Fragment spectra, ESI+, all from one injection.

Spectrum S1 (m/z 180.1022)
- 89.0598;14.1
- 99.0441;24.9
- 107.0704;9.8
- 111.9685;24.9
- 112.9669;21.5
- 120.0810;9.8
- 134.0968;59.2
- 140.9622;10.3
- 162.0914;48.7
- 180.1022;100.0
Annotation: Likely formula C10H13NO2 ([M+H]+, ion C10H14NO2+). RT = 3.3 min.
Peak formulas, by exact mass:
- 99.0441 = C5H7O2+ loss of C5H7N
- 120.0810 = C8H10N+ loss of C2H4O2
- 134.0968 = C9H12N+ loss of CH2O2
- 162.0914 = C10H12NO+ loss of H2O
- 180.1022 = C10H14NO2+ (precursor)

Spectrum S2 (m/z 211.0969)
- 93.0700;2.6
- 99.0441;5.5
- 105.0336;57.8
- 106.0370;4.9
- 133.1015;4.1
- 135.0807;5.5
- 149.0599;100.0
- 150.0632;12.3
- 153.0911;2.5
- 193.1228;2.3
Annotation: Likely formula C11H14O4 ([M+H]+, ion C11H15O4+). RT = 3.5 min.
Chance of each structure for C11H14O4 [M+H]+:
- 59% 2-(2-Hydroxyethoxy)ethyl benzoate, O=C(OCCOCCO)c1ccccc1
- 41% other
Peak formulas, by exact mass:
- 99.0441 = C5H7O2+
- 105.0336 = C7H5O+
- 133.1015 = C10H13+ loss of CH2O4
- 135.0807 = C9H11O+ loss of C2H4O3
- 149.0599 = C9H9O2+ loss of C2H6O2

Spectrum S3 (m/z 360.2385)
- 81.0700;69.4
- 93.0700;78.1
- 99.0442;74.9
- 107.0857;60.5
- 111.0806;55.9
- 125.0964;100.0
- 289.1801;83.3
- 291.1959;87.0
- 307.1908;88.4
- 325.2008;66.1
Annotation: Likely formula C18H30O6 ([M+NH4]+, ion C18H34NO6+). RT = 3.6 min.
Peak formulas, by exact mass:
- 81.0700 = C6H9+
- 93.0700 = C7H9+
- 99.0442 = C5H7O2+
- 107.0857 = C8H11+
- 111.0806 = C7H11O+
- 125.0964 = C8H13O+
- 289.1801 = C18H25O3+ loss of H9NO3
- 307.1908 = C18H27O4+ loss of 2 H2O + NH3
- 325.2008 = C18H29O5+ loss of H2O + NH3

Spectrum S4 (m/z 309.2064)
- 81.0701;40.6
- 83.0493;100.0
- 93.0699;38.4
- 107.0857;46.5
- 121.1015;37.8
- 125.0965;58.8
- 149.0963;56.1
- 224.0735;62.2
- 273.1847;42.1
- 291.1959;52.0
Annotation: Ion formula C18H29O4+; adduct and structure open. RT = 3.6 min.
Peak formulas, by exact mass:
- 81.0701 = C6H9+
- 83.0493 = C5H7O+
- 93.0699 = C7H9+
- 107.0857 = C8H11+
- 121.1015 = C9H13+
- 125.0965 = C8H13O+
- 149.0963 = C10H13O+
- 273.1847 = C18H25O2+ loss of 2 H2O
- 291.1959 = C18H27O3+ loss of H2O

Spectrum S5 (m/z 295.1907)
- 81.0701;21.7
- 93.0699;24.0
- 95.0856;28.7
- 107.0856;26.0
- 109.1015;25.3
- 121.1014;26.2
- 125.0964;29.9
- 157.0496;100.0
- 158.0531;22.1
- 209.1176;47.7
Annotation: Ion formula C17H27O4+; adduct and structure open. RT = 3.6 min.
Peak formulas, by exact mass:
- 81.0701 = C6H9+
- 93.0699 = C7H9+
- 95.0856 = C7H11+
- 107.0856 = C8H11+
- 109.1015 = C8H13+
- 121.1014 = C9H13+
- 125.0964 = C8H13O+
- 157.0496 = C7H9O4+
- 209.1176 = C12H17O3+ loss of C5H10O

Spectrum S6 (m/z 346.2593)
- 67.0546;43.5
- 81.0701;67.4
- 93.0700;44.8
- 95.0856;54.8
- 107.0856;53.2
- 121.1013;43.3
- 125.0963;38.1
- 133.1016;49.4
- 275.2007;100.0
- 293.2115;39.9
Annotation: Likely formula C18H32O5 ([M+NH4]+, ion C18H36NO5+). Class: Fatty Acyls. RT = 3.7 min.
Peak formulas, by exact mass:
- 67.0546 = C5H7+
- 81.0701 = C6H9+
- 93.0700 = C7H9+
- 95.0856 = C7H11+
- 107.0856 = C8H11+
- 121.1013 = C9H13+
- 125.0963 = C8H13O+
- 133.1016 = C10H13+
- 275.2007 = C18H27O2+ loss of H9NO3
- 293.2115 = C18H29O3+ loss of 2 H2O + NH3

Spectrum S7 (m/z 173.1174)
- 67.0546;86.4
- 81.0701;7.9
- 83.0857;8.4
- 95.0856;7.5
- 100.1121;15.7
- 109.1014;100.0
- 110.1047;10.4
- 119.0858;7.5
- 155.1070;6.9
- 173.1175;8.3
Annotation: Ion formula C9H17O3+; adduct and structure open. RT = 3.9 min.
Peak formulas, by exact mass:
- 67.0546 = C5H7+
- 81.0701 = C6H9+ loss of C3H8O3
- 83.0857 = C6H11+ loss of C3H6O3
- 95.0856 = C7H11+ loss of C2H6O3
- 109.1014 = C8H13+ loss of CH2O2 + H2O
- 119.0858 = C9H11+ loss of 3 H2O
- 155.1070 = C9H15O2+ loss of H2O
- 173.1175 = C9H17O3+ (precursor)

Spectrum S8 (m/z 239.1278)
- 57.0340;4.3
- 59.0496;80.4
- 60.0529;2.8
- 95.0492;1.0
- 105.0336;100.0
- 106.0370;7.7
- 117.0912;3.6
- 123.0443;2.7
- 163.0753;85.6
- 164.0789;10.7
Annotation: Likely formula C13H18O4 ([M+H]+, ion C13H19O4+). RT = 3.9 min.
Chance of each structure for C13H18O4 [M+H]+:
- 5% 1-(1-hydroxypropan-2-yloxy)propan-2-yl benzoate, CC(CO)OCC(C)OC(=O)c1ccccc1
- 4% 3-(3-hydroxypropoxy)propyl benzoate, O=C(OCCCOCCCO)c1ccccc1
- 3% 1-(2-hydroxypropoxy)propan-2-yl benzoate, CC(O)COCC(C)OC(=O)c1ccccc1
- 88% other
Peak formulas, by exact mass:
- 57.0340 = C3H5O+
- 59.0496 = C3H7O+
- 105.0336 = C7H5O+
- 163.0753 = C10H11O2+ loss of C3H8O2

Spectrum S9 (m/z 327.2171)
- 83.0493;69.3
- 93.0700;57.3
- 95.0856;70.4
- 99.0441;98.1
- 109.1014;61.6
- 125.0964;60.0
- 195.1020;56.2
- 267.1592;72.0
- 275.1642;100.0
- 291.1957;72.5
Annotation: Ion formula probably C18H31O5+. RT = 4.0 min.
Peak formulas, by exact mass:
- 83.0493 = C5H7O+
- 93.0700 = C7H9+
- 95.0856 = C7H11+
- 99.0441 = C5H7O2+
- 109.1014 = C8H13+
- 125.0964 = C8H13O+
- 195.1020 = C11H15O3+
- 267.1592 = C15H23O4+ loss of C3H8O
- 275.1642 = C17H23O3+ loss of CH8O2
- 291.1957 = C18H27O3+ loss of 2 H2O

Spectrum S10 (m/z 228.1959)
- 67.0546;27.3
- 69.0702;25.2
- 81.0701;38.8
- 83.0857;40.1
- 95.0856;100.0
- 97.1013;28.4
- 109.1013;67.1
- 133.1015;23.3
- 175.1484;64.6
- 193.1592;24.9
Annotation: Ion formula C13H26NO2+; adduct and structure open. RT = 4.0 min.
Peak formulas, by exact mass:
- 67.0546 = C5H7+
- 69.0702 = C5H9+
- 81.0701 = C6H9+
- 83.0857 = C6H11+
- 95.0856 = C7H11+
- 97.1013 = C7H13+
- 109.1013 = C8H13+
- 133.1015 = C10H13+ loss of C3H13NO2
- 175.1484 = C13H19+ loss of 2 H2O + NH3
- 193.1592 = C13H21O+ loss of H2O + NH3

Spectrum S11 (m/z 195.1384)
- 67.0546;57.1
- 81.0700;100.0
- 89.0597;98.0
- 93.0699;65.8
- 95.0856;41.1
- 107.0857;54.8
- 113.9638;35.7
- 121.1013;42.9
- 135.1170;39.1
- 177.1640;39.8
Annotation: Ion formula C12H19O2+; adduct and structure open. RT = 4.0 min.
Peak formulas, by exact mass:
- 67.0546 = C5H7+
- 81.0700 = C6H9+
- 93.0699 = C7H9+
- 95.0856 = C7H11+
- 107.0857 = C8H11+ loss of C4H8O2
- 121.1013 = C9H13+ loss of C3H6O2
- 135.1170 = C10H15+ loss of C2H4O2

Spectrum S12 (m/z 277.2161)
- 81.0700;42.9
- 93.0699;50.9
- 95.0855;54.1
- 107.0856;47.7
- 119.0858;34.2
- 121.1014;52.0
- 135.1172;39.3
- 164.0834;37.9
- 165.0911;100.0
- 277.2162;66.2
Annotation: Ion formula C18H29O2+; adduct and structure open. RT = 4.1 min.
Peak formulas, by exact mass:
- 81.0700 = C6H9+
- 93.0699 = C7H9+
- 95.0855 = C7H11+
- 107.0856 = C8H11+
- 119.0858 = C9H11+
- 121.1014 = C9H13+
- 135.1172 = C10H15+
- 164.0834 = C10H12O2+•
- 165.0911 = C10H13O2+
- 277.2162 = C18H29O2+ (precursor)

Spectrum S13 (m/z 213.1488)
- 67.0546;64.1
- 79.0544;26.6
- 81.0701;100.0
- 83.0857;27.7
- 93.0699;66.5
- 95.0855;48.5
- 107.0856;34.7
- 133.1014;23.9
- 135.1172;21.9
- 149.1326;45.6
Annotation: Ion formula C12H21O3+; adduct and structure open. RT = 4.1 min.
Peak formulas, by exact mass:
- 67.0546 = C5H7+
- 79.0544 = C6H7+
- 81.0701 = C6H9+
- 83.0857 = C6H11+
- 93.0699 = C7H9+
- 95.0855 = C7H11+
- 107.0856 = C8H11+
- 133.1014 = C10H13+ loss of C2H8O3
- 135.1172 = C10H15+ loss of C2H6O3
- 149.1326 = C11H17+ loss of CH2O2 + H2O

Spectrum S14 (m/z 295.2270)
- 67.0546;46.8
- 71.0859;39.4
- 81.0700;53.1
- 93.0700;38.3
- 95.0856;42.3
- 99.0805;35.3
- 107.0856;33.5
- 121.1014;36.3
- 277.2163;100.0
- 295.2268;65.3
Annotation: Ion formula C18H31O3+; adduct and structure open. RT = 4.1 min.
Peak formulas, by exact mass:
- 67.0546 = C5H7+
- 71.0859 = C5H11+
- 81.0700 = C6H9+
- 93.0700 = C7H9+
- 95.0856 = C7H11+
- 99.0805 = C6H11O+
- 107.0856 = C8H11+
- 121.1014 = C9H13+
- 277.2163 = C18H29O2+ loss of H2O
- 295.2268 = C18H31O3+ (precursor)

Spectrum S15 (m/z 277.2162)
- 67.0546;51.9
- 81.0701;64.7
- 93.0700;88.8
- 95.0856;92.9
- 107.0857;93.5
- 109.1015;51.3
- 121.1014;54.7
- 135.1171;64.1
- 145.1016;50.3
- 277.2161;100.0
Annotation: Ion formula C18H29O2+; adduct and structure open. RT = 4.2 min.
Peak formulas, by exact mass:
- 67.0546 = C5H7+
- 81.0701 = C6H9+
- 93.0700 = C7H9+
- 95.0856 = C7H11+
- 107.0857 = C8H11+
- 109.1015 = C8H13+
- 121.1014 = C9H13+
- 135.1171 = C10H15+
- 145.1016 = C11H13+
- 277.2161 = C18H29O2+ (precursor)

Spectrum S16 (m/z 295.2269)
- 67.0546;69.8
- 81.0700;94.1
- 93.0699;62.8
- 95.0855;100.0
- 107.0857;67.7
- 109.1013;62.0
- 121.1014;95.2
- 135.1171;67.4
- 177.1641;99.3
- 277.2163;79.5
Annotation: Ion formula C18H31O3+; adduct and structure open. RT = 4.3 min.
Peak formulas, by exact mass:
- 67.0546 = C5H7+
- 81.0700 = C6H9+
- 93.0699 = C7H9+
- 95.0855 = C7H11+
- 107.0857 = C8H11+
- 109.1013 = C8H13+
- 121.1014 = C9H13+
- 135.1171 = C10H15+
- 177.1641 = C13H21+
- 277.2163 = C18H29O2+ loss of H2O

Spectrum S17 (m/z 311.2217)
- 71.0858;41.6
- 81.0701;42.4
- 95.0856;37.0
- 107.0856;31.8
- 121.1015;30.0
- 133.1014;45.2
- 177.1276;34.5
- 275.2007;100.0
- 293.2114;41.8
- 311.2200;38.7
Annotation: Ion formula C18H31O4+; adduct and structure open. RT = 4.3 min.
Peak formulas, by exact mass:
- 71.0858 = C5H11+
- 81.0701 = C6H9+
- 95.0856 = C7H11+
- 107.0856 = C8H11+
- 121.1015 = C9H13+
- 133.1014 = C10H13+
- 177.1276 = C12H17O+
- 275.2007 = C18H27O2+ loss of 2 H2O
- 293.2114 = C18H29O3+ loss of H2O
- 311.2200 = C18H31O4+ (precursor)

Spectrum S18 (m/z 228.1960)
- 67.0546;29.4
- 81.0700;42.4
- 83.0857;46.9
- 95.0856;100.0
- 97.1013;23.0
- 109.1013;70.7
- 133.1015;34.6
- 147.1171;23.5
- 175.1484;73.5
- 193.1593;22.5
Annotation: Ion formula C13H26NO2+; adduct and structure open. RT = 4.4 min.
Peak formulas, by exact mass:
- 67.0546 = C5H7+
- 81.0700 = C6H9+
- 83.0857 = C6H11+
- 95.0856 = C7H11+
- 97.1013 = C7H13+
- 109.1013 = C8H13+
- 133.1015 = C10H13+ loss of C3H13NO2
- 147.1171 = C11H15+ loss of C2H11NO2
- 175.1484 = C13H19+ loss of 2 H2O + NH3
- 193.1593 = C13H21O+ loss of H2O + NH3

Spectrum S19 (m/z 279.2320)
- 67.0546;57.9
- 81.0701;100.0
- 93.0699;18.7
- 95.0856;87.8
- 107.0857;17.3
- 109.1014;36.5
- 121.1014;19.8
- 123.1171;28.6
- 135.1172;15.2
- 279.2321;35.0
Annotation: Ion formula C18H31O2+; adduct and structure open. RT = 4.4 min.
Peak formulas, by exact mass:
- 67.0546 = C5H7+
- 81.0701 = C6H9+
- 93.0699 = C7H9+
- 95.0856 = C7H11+
- 107.0857 = C8H11+
- 109.1014 = C8H13+
- 121.1014 = C9H13+
- 123.1171 = C9H15+
- 135.1172 = C10H15+
- 279.2321 = C18H31O2+ (precursor)

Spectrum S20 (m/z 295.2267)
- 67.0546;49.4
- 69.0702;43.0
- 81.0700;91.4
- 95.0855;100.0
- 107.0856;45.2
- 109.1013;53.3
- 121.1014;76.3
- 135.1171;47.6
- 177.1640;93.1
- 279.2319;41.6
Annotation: Likely formula C18H30O3 ([M+H]+, ion C18H31O3+). RT = 4.5 min.
Peak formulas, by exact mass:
- 67.0546 = C5H7+
- 69.0702 = C5H9+
- 81.0700 = C6H9+
- 95.0855 = C7H11+
- 107.0856 = C8H11+
- 109.1013 = C8H13+
- 121.1014 = C9H13+
- 135.1171 = C10H15+
- 177.1640 = C13H21+

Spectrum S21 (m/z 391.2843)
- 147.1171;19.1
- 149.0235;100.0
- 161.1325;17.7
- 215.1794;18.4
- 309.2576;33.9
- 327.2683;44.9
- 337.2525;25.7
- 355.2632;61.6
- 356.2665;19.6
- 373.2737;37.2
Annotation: Ion formula C24H39O4+; adduct and structure open. Class: Steroids and steroid derivatives. RT = 4.5 min.
Peak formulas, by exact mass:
- 147.1171 = C11H15+
- 149.0235 = C8H5O3+
- 161.1325 = C12H17+
- 215.1794 = C16H23+
- 309.2576 = C23H33+ loss of CH6O4
- 327.2683 = C23H35O+ loss of CH2O2 + H2O
- 337.2525 = C24H33O+ loss of 3 H2O
- 355.2632 = C24H35O2+ loss of 2 H2O
- 373.2737 = C24H37O3+ loss of H2O

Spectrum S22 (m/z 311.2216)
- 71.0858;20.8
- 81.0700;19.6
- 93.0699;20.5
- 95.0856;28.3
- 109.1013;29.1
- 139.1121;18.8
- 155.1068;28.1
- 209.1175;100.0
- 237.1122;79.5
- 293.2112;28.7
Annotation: Ion formula C18H31O4+; adduct and structure open. RT = 4.6 min.
Peak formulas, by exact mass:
- 71.0858 = C5H11+
- 81.0700 = C6H9+
- 93.0699 = C7H9+
- 95.0856 = C7H11+
- 109.1013 = C8H13+
- 139.1121 = C9H15O+
- 155.1068 = C9H15O2+
- 209.1175 = C12H17O3+
- 293.2112 = C18H29O3+ loss of H2O

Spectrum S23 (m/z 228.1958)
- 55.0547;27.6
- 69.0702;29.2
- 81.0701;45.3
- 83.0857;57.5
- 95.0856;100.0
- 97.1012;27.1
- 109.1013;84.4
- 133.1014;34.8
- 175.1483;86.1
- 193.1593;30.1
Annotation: Ion formula C13H26NO2+; adduct and structure open. Class: Fatty Acyls. RT = 4.6 min.
Peak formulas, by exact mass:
- 55.0547 = C4H7+
- 69.0702 = C5H9+
- 81.0701 = C6H9+
- 83.0857 = C6H11+
- 95.0856 = C7H11+
- 97.1012 = C7H13+
- 109.1013 = C8H13+
- 133.1014 = C10H13+ loss of C3H13NO2
- 175.1483 = C13H19+ loss of 2 H2O + NH3
- 193.1593 = C13H21O+ loss of H2O + NH3

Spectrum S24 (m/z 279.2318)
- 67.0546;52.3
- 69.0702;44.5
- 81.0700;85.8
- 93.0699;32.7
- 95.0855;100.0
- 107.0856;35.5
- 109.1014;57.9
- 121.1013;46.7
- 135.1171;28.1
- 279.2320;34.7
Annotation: Ion formula C18H31O2+; adduct and structure open. RT = 4.6 min.
Peak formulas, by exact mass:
- 67.0546 = C5H7+
- 69.0702 = C5H9+
- 81.0700 = C6H9+
- 93.0699 = C7H9+
- 95.0855 = C7H11+
- 107.0856 = C8H11+
- 109.1014 = C8H13+
- 121.1013 = C9H13+
- 135.1171 = C10H15+
- 279.2320 = C18H31O2+ (precursor)

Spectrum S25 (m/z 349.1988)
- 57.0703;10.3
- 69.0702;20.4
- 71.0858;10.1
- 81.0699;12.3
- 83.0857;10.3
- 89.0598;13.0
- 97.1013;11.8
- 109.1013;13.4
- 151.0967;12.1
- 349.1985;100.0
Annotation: Ion formula C18H30NaO5+; adduct and structure open. Another ion of the same compound would help confirm this. RT = 4.7 min.
Peak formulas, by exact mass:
- 57.0703 = C4H9+
- 69.0702 = C5H9+
- 71.0858 = C5H11+
- 81.0699 = C6H9+
- 83.0857 = C6H11+
- 97.1013 = C7H13+
- 109.1013 = C8H13+
- 151.0967 = C6H15O4+
- 349.1985 = C18H30NaO5+ (precursor)

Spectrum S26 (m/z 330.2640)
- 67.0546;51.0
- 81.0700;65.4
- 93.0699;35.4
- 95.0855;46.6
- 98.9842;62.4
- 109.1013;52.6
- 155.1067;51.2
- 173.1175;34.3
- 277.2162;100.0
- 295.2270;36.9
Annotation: Likely formula C18H32O4 ([M+NH4]+, ion C18H36NO4+). RT = 4.7 min.
Peak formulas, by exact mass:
- 67.0546 = C5H7+
- 81.0700 = C6H9+
- 93.0699 = C7H9+
- 95.0855 = C7H11+
- 109.1013 = C8H13+
- 155.1067 = C9H15O2+
- 173.1175 = C9H17O3+
- 277.2162 = C18H29O2+ loss of 2 H2O + NH3
- 295.2270 = C18H31O3+ loss of H2O + NH3

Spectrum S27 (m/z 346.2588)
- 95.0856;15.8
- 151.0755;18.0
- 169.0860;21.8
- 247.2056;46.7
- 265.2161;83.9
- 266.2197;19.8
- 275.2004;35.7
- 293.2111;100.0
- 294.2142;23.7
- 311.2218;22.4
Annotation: Likely formula C18H32O5 ([M+NH4]+, ion C18H36NO5+). RT = 4.7 min.
Peak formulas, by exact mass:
- 95.0856 = C7H11+
- 151.0755 = C9H11O2+
- 169.0860 = C9H13O3+
- 247.2056 = C17H27O+ loss of CH9NO4
- 265.2161 = C17H29O2+ loss of CH7NO3
- 275.2004 = C18H27O2+ loss of H9NO3
- 293.2111 = C18H29O3+ loss of 2 H2O + NH3
- 311.2218 = C18H31O4+ loss of H2O + NH3

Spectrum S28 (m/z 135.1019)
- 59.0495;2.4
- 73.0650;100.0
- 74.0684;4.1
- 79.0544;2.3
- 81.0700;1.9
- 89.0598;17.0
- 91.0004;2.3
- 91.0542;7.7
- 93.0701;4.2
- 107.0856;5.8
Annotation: Likely formula C6H14O3 ([M+H]+, ion C6H15O3+). Class: Organooxygen compounds. RT = 4.9 min.
Chance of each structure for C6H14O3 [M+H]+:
- 63% 2-(2-Ethoxyethoxy)ethanol, CCOCCOCCO
- 37% other
Peak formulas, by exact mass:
- 73.0650 = C4H9O+ loss of C2H6O2
- 89.0598 = C4H9O2+ loss of C2H6O

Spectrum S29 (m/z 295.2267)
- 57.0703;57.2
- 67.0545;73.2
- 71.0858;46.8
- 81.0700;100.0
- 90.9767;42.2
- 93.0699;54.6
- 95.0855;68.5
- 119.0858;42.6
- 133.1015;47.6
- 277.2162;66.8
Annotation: Ion formula C18H31O3+; adduct and structure open. RT = 5.0 min.
Peak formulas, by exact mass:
- 57.0703 = C4H9+
- 67.0545 = C5H7+
- 71.0858 = C5H11+
- 81.0700 = C6H9+
- 93.0699 = C7H9+
- 95.0855 = C7H11+
- 119.0858 = C9H11+
- 133.1015 = C10H13+
- 277.2162 = C18H29O2+ loss of H2O

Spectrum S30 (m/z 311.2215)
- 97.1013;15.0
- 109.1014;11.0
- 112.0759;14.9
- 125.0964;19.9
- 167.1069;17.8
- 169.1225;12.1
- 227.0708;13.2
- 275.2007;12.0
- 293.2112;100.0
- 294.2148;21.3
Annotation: Ion formula C18H31O4+; adduct and structure open. RT = 5.1 min.
Peak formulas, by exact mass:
- 97.1013 = C7H13+
- 109.1014 = C8H13+
- 125.0964 = C8H13O+
- 167.1069 = C10H15O2+
- 169.1225 = C10H17O2+
- 275.2007 = C18H27O2+ loss of 2 H2O
- 293.2112 = C18H29O3+ loss of H2O

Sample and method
Species: Homo sapiens
Acquired on: Q Exactive
Study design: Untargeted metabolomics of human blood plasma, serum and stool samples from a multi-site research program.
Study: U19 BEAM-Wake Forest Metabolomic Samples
